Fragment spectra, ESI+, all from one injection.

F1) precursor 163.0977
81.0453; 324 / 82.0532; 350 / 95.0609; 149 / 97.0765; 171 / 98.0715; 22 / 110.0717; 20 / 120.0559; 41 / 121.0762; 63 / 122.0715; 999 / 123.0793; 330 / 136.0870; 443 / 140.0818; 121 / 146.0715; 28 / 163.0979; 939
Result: Fragment formulas: 136.0870 C7H10N3+, 122.0715 C6H8N3+, 121.0762 C7H9N2+, 97.0765 C5H9N2+, 95.0609 C5H7N2+, 81.0453 C4H5N2+. Composition C8H11N4+; not identified further. Estimated probability 1.00. Observed at 671 s.

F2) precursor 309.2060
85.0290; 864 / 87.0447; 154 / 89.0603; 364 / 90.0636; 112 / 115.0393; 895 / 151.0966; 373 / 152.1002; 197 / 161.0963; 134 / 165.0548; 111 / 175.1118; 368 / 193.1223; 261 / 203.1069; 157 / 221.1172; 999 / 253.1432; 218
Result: Composition C18H29O4+; not identified further. Estimated probability 0.99. Observed at 619 s.

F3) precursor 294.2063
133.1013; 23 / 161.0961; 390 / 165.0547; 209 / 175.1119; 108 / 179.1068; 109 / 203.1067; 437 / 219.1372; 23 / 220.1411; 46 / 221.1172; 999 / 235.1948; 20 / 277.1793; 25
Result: Assigned ions: 221.1172 C13H17O3+, 179.1068 C11H15O2+, 175.1119 C12H15O+, 165.0547 C9H9O3+, 161.0961 C11H13O+. Composition C17H28NO3+; not identified further. Estimated probability 1.00. Observed at 627 s.

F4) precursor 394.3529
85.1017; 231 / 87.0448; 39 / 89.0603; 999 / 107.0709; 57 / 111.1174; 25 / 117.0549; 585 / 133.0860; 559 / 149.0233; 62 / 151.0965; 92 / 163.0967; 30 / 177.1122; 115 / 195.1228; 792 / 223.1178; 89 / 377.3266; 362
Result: C21H48NO5+; most likely C21H44O5 as [M+NH4]+. No structure assigned. Estimated probability 0.97. Observed at 657 s.
Ranked candidates for C21H44O5 [M+NH4]+: 0.39 2-[2-[2-(2-tridecoxyethoxy)ethoxy]ethoxy]ethanol, CCCCCCCCCCCCCOCCOCCOCCOCCO | 0.11 2-[2-[2-[2-(11-methyldodecoxy)ethoxy]ethoxy]ethoxy]ethanol, CC(C)CCCCCCCCCCOCCOCCOCCOCCO | 0.03 CCCCCCCCCC(C)CCOCCOCCOCCOCCO (in silico) | 0.47 none of these

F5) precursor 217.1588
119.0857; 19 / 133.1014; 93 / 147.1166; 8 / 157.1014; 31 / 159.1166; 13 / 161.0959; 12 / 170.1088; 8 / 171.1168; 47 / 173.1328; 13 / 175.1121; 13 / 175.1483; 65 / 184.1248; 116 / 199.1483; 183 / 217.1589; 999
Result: Composition C15H21O+; not identified further. Estimated probability 1.00. Observed at 630 s.

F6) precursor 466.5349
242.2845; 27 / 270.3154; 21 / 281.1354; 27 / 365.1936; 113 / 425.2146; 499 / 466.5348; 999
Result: Unknown. Observed at 645 s.

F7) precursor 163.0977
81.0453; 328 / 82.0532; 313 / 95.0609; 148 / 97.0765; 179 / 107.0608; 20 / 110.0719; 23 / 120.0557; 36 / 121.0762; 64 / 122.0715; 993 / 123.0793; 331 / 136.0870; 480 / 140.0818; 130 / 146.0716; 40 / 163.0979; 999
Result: Fragment formulas: 136.0870 C7H10N3+, 122.0715 C6H8N3+, 81.0453 C4H5N2+. Composition C8H11N4+; not identified further. Estimated probability 1.00. Observed at 683 s.

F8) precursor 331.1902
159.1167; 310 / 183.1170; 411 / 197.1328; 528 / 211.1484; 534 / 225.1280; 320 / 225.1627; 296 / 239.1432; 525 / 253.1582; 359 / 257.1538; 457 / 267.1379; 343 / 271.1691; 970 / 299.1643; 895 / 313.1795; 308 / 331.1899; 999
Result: Composition C20H27O4+; not identified further. Estimated probability 1.00. Observed at 623 s.

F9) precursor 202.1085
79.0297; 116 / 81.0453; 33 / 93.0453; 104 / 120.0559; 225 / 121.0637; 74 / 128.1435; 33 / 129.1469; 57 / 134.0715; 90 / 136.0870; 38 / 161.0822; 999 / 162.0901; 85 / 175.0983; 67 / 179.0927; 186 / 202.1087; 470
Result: Fragments: 161.0822 C8H9N4+, 120.0559 C6H6N3+, 79.0297 C4H3N2+. Composition C10H12N5+; not identified further. Estimated probability 0.99. Observed at 678 s.

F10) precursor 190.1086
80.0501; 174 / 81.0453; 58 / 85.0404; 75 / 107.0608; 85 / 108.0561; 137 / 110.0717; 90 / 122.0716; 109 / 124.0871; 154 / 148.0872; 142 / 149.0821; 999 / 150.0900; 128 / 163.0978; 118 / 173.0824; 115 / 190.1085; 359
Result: Composition C9H12N5+; not identified further. Estimated probability 0.99. Observed at 679 s.

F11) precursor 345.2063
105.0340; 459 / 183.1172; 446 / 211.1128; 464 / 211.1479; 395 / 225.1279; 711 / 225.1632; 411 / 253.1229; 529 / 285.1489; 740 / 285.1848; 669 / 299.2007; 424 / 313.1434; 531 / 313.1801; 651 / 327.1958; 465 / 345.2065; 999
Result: Composition C21H29O4+; not identified further. Estimated probability 1.00. Observed at 611 s.

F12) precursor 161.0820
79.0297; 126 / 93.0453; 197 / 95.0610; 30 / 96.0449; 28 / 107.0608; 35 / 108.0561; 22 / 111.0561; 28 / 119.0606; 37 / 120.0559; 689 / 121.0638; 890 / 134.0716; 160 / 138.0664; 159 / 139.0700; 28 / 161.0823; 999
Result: Fragment formulas: 134.0716 C7H8N3+, 120.0559 C6H6N3+, 93.0453 C5H5N2+, 79.0297 C4H3N2+. Composition C8H9N4+; not identified further. Estimated probability 1.00. Observed at 676 s.

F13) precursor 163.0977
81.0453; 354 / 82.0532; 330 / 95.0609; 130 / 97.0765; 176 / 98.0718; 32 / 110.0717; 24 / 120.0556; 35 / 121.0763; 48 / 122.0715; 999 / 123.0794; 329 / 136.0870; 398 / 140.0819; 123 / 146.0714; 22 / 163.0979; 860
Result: Composition C8H11N4+; not identified further. Estimated probability 1.00. Observed at 665 s.

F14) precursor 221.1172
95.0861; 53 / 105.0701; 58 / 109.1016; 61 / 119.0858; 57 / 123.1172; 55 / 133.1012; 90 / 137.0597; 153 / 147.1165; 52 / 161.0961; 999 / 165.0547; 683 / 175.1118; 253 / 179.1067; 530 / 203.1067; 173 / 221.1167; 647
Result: Composition C13H17O3+; not identified further. Estimated probability 1.00. Observed at 629 s.

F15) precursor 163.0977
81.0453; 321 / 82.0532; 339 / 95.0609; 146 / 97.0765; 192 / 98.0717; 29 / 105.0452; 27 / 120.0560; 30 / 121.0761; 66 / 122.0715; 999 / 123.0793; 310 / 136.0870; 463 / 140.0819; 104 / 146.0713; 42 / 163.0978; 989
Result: Assigned ions: 136.0870 C7H10N3+, 122.0715 C6H8N3+, 97.0765 C5H9N2+, 81.0453 C4H5N2+. Composition C8H11N4+; not identified further. Estimated probability 1.00. Observed at 678 s.

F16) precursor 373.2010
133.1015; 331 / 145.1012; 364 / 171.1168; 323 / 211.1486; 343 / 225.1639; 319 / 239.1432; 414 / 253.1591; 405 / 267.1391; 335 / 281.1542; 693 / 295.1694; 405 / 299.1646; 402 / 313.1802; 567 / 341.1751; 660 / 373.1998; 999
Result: Unknown. Observed at 618 s.

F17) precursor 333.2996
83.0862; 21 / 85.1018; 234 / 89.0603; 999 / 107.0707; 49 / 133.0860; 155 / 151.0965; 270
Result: Fragments: 151.0965 C6H15O4+, 85.1018 C6H13+. C19H41O4+; most likely C19H40O4 as [M+H]+. No structure assigned. Estimated probability 0.98. Observed at 665 s.
Ranked candidates for C19H40O4 [M+H]+: 0.61 2-[2-(2-tridecoxyethoxy)ethoxy]ethanol, CCCCCCCCCCCCCOCCOCCOCCO | 0.04 2-[2-[2-(11-methyldodecoxy)ethoxy]ethoxy]ethanol, CC(C)CCCCCCCCCCOCCOCCOCCO | 0.35 none of these

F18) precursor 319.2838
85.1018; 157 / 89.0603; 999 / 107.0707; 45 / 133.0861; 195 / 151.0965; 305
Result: C18H38O4, seen as [M+H]+. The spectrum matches Triethylene Glycol Monododecyl Ether, CCCCCCCCCCCCOCCOCCOCCO (MSI level 2). Chain isomers are possible. Observed at 654 s.

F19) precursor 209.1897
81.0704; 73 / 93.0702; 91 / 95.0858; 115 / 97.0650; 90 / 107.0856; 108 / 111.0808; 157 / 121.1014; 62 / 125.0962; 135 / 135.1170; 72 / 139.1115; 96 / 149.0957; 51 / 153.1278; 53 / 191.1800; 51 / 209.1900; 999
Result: Fragment formulas: 125.0962 C8H13O+, 111.0808 C7H11O+, 107.0856 C8H11+, 95.0858 C7H11+. Composition C14H25O+; not identified further. Estimated probability 1.00. Observed at 647 s.

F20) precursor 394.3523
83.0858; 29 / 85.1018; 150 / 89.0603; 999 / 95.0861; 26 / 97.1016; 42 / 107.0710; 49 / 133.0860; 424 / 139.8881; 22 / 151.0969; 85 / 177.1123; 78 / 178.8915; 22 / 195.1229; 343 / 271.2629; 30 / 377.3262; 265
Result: C21H48NO5+; most likely C21H44O5 as [M+NH4]+. No structure assigned. Estimated probability 0.95. Observed at 669 s.
Ranked candidates for C21H44O5 [M+NH4]+: 0.13 2-[2-[2-(2-tridecoxyethoxy)ethoxy]ethoxy]ethanol, CCCCCCCCCCCCCOCCOCCOCCOCCO | 0.06 2-[2-[2-(2-tridecan-7-yloxyethoxy)ethoxy]ethoxy]ethanol, CCCCCCC(CCCCCC)OCCOCCOCCOCCO | 0.04 CCCCCCCCCCCC(C)OCCOCCOCCOCCO (in silico) | 0.77 none of these

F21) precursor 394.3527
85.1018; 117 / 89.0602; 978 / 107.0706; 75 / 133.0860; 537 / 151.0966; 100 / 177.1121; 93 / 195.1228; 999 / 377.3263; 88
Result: C21H48NO5+; most likely C21H44O5 as [M+NH4]+. No structure assigned. Estimated probability 0.98. Observed at 663 s.
Ranked candidates for C21H44O5 [M+NH4]+: 0.13 2-[2-[2-(2-tridecoxyethoxy)ethoxy]ethoxy]ethanol, CCCCCCCCCCCCCOCCOCCOCCOCCO | 0.06 2-[2-[2-(2-tridecan-7-yloxyethoxy)ethoxy]ethoxy]ethanol, CCCCCCC(CCCCCC)OCCOCCOCCOCCO | 0.04 CCCCCCCCCCCC(C)OCCOCCOCCOCCO (in silico) | 0.77 none of these

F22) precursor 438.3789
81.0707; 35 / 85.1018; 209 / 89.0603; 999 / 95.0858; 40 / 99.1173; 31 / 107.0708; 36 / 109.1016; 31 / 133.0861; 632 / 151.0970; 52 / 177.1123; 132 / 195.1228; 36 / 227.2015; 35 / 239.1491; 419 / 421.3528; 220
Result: C23H52NO6+; most likely C23H48O6 as [M+NH4]+. No structure assigned. Estimated probability 0.98. Observed at 658 s.
Ranked candidates for C23H48O6 [M+NH4]+: 0.30 2-[2-[2-[2-(2-tridecoxyethoxy)ethoxy]ethoxy]ethoxy]ethanol, CCCCCCCCCCCCCOCCOCCOCCOCCOCCO | 0.70 none of these

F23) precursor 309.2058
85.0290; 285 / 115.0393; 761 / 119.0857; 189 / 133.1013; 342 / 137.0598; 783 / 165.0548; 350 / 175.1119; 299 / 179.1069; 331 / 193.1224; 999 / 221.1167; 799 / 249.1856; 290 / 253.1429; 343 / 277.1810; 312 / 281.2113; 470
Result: Main product ions: 193.1224 C12H17O2+, 137.0598 C8H9O2+. Composition C18H29O4+; not identified further. Estimated probability 1.00. Observed at 633 s.

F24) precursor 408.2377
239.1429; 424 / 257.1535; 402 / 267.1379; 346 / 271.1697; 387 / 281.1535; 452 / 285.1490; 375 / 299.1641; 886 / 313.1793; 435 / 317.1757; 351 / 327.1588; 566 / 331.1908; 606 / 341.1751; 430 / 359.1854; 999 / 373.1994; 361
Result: C22H34NO6+; most likely C22H30O6 as [M+NH4]+. No structure assigned. Estimated probability 0.98. Observed at 611 s.

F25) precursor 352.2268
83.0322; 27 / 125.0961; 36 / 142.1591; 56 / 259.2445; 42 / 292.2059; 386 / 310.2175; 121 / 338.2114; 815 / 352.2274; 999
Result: Main product ions: 338.2114 C22H28NO2+, 292.2059 C21H26N+. C23H30NO2+; most likely C23H29NO2 as [M+H]+. No structure assigned. Estimated probability 0.77. Observed at 682 s.

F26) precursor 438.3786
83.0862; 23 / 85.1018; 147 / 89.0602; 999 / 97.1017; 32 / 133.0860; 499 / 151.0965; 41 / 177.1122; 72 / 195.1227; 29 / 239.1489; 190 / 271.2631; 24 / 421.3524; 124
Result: C23H52NO6+; most likely C23H48O6 as [M+NH4]+. No structure assigned. Likely class: Organooxygen compounds. Estimated probability 0.99. Observed at 664 s.
Ranked candidates for C23H48O6 [M+NH4]+: 0.30 2-[2-[2-[2-(2-tridecoxyethoxy)ethoxy]ethoxy]ethoxy]ethanol, CCCCCCCCCCCCCOCCOCCOCCOCCOCCO | 0.70 none of these

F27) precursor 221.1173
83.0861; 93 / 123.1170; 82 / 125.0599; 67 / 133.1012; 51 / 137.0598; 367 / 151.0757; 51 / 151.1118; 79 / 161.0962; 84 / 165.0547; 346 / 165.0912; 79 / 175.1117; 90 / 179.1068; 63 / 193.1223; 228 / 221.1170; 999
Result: Composition C13H17O3+; not identified further. Estimated probability 1.00. Observed at 611 s.

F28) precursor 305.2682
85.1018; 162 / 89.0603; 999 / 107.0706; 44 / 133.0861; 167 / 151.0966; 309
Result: Main product ions: 151.0966 C6H15O4+, 85.1018 C6H13+. Composition C17H37O4+; not identified further. Estimated probability 1.00. Observed at 639 s.

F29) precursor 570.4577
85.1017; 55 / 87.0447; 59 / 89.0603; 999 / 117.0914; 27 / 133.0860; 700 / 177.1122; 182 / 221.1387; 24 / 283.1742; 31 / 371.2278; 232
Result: C29H64NO9+; most likely C29H60O9 as [M+NH4]+. No structure assigned. Estimated probability 0.95. Observed at 659 s.
Ranked candidates for C29H60O9 [M+NH4]+: 0.26 CCCCCCCCCCCC(C)OCCOCCOCCOCCOCCOCCOCCOCCO | 0.14 CCCCCCCCCCCCCOCCOCCOCCOCCOCCOCCOCCOCCO | 0.04 CCCCCCCCCCC(CC)OCCOCCOCCOCCOCCOCCOCCOCCO (in silico) | 0.03 CCCCCCC(CCCCCC)OCCOCCOCCOCCOCCOCCOCCOCCO (in silico) | 0.53 none of these

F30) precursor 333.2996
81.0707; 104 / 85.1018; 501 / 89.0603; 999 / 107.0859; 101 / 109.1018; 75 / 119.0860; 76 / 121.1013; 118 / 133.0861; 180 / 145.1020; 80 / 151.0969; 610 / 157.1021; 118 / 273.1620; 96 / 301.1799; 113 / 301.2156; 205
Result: C19H41O4+; most likely C19H40O4 as [M+H]+. No structure assigned. Estimated probability 0.95. Observed at 652 s.
Ranked candidates for C19H40O4 [M+H]+: 0.51 2-[2-(2-tridecoxyethoxy)ethoxy]ethanol, CCCCCCCCCCCCCOCCOCCOCCO | 0.49 none of these

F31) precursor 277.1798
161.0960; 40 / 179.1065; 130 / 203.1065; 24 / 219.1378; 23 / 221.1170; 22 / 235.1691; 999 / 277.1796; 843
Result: Composition C17H25O3+; not identified further. Estimated probability 0.99. Observed at 624 s.

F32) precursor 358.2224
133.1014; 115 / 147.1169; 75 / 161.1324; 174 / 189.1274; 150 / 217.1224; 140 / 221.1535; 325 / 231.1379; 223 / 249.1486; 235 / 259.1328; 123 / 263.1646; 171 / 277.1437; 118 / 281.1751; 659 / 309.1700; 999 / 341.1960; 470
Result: Fragments: 309.1700 C17H25O5+, 281.1751 C16H25O4+. C18H32NO6+; most likely C18H28O6 as [M+NH4]+. No structure assigned. Estimated probability 0.99. Observed at 613 s.

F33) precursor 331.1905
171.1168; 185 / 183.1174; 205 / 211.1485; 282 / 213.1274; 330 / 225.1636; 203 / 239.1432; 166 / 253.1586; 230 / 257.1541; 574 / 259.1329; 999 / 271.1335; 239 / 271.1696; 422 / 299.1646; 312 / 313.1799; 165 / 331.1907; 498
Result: Fragment formulas: 271.1696 C18H23O2+, 259.1329 C16H19O3+, 257.1541 C17H21O2+. Composition C20H27O4+; not identified further. Estimated probability 1.00. Observed at 614 s.

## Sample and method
Source given for the study: environmental samples
Acquired on: Q Exactive
Preparation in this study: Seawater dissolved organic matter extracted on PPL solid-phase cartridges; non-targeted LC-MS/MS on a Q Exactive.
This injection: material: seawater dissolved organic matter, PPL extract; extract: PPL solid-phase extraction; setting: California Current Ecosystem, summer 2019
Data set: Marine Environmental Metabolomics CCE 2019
